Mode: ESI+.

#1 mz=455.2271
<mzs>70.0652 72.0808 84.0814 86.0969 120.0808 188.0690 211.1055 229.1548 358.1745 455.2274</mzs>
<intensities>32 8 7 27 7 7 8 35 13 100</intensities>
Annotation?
Ion C22H32N4NaO5+, likely [M+Na]+ of C22H32N4O5; structure open. Another ion of the same compound would help confirm this. Estimated probability 0.92. RT 10.1 min. Energy setting: 30.
Annotated peaks: 70.0652 C4H8N+ | 72.0808 C4H10N+ | 84.0814 C5H10N+ | 86.0969 C5H12N+ | 120.0808 C8H10N+ | 188.0690 C9H11NNaO2+ | 211.1055 C8H16N2NaO3+ | 229.1548 C11H21N2O3+ | 358.1745 C17H25N3NaO4+ (loss of C5H7NO) | 455.2274 C22H32N4NaO5+ precursor

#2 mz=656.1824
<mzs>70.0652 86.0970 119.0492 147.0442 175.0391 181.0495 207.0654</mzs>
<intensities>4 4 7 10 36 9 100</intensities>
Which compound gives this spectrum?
Ion C28H34NO17+, likely [M+NH4]+ of C28H30O17; structure open. Likely class: Organooxygen compounds. Estimated probability 0.76. RT 10.2 min. Energy setting: 30.
Annotated peaks: 119.0492 C8H7O+ | 147.0442 C9H7O2+ | 175.0391 C10H7O3+ | 181.0495 C9H9O4+ | 207.0654 C11H11O4+

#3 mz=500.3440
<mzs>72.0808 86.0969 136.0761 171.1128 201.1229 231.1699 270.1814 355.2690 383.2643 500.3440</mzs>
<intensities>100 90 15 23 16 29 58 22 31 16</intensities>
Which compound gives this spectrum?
Ion C24H46N5O6+, likely [M+H]+ of C24H45N5O6; structure open. Likely class: Polypeptides. Estimated probability 0.99. RT 10.1 min. Energy setting: 30.
Annotated peaks: 72.0808 C4H10N+ | 86.0969 C5H12N+ | 136.0761 C8H10NO+ | 171.1128 C8H15N2O2+ | 201.1229 C9H17N2O3+ | 231.1699 C11H23N2O3+ | 270.1814 C13H24N3O3+ | 383.2643 C19H35N4O4+ | 500.3440 C24H46N5O6+ precursor

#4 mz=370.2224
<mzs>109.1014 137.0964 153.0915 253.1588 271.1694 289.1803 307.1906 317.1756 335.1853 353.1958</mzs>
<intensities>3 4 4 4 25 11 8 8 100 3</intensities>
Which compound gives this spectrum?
Tentative composition C19H32NO6+. Estimated probability 0.72. RT 10.2 min. Energy setting: 30.
Annotated peaks: 153.0915 C9H13O2+ | 271.1694 C18H23O2+ (loss of CH9NO4) | 289.1803 C18H25O3+ (loss of CH7NO3) | 307.1906 C18H27O4+ (loss of CH5NO2) | 317.1756 C19H25O4+ (loss of 2 H2O + NH3) | 335.1853 C19H27O5+ (loss of H2O + NH3)

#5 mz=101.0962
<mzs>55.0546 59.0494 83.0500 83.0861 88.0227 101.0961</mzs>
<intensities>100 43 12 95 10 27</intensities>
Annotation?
Ion formula C6H13O+; adduct and structure open. Estimated probability 1.00. RT 10.1 min. Energy setting: 30.
Annotated peaks: 55.0546 C4H7+ (loss of C2H6O) | 59.0494 C3H7O+ (loss of C3H6) | 83.0861 C6H11+ (loss of H2O) | 101.0961 C6H13O+ precursor

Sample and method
MS platform: Thermo Q Exactive Orbitrap
Preparation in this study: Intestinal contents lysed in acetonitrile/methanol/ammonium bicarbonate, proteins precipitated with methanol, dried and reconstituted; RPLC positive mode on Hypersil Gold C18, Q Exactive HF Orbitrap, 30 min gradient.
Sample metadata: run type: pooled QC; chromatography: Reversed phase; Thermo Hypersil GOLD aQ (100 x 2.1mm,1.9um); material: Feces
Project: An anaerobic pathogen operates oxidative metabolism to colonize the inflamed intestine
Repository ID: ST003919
